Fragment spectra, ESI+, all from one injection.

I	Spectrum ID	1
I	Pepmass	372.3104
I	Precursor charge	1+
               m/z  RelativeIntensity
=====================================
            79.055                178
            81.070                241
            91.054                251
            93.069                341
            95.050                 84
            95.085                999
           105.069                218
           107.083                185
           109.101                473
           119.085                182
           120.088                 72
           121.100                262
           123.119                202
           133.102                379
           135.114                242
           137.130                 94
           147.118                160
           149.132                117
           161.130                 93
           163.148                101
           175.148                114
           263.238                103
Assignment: [M+NH4]+ of C21H38O4. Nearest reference: MG 18:2; the fit is partial. RT = 7.8 min

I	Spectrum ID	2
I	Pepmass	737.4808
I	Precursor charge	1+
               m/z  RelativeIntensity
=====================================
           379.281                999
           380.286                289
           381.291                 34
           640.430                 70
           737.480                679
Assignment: C40H66N4NaO7+; most likely C40H66N4O7 as [M+Na]+. No structure assigned. Class: Polypeptides. Another ion of the same compound would help confirm this. RT = 8.2 min

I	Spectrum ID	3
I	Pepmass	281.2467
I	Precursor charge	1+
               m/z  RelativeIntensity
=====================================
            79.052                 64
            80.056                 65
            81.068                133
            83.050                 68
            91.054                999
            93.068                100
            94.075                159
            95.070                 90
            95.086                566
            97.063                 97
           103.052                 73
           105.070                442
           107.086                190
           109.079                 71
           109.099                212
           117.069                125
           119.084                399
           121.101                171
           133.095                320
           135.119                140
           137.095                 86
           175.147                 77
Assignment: Ion formula C18H33O2+; adduct and structure open. RT = 8.2 min

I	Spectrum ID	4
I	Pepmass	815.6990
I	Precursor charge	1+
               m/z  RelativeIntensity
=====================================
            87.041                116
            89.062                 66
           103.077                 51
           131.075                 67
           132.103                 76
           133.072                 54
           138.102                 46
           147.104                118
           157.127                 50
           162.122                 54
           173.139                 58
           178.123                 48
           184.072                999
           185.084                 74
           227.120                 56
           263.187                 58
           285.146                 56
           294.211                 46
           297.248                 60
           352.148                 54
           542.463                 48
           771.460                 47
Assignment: sphingomyelin; SM 42:1;O2; C47H95N2O6P; [M+H]+. RT = 9.5 min

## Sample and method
Organism: Mus musculus
Instrument: maXis
Preparation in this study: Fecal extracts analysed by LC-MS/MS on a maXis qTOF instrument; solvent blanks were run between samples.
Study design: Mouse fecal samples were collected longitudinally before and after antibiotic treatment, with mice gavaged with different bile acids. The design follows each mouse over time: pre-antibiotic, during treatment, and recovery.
Run details: material: feces; treatment: antibiotics (ampicillin, vancomycin, neomycin, metronidazole) and bile acid gavage; method: maXis qTOF, LC-MS/MS; time: 48 hours
Dataset: Antibiotic Mice Gavage Fecal Longitudinal Study
Keywords: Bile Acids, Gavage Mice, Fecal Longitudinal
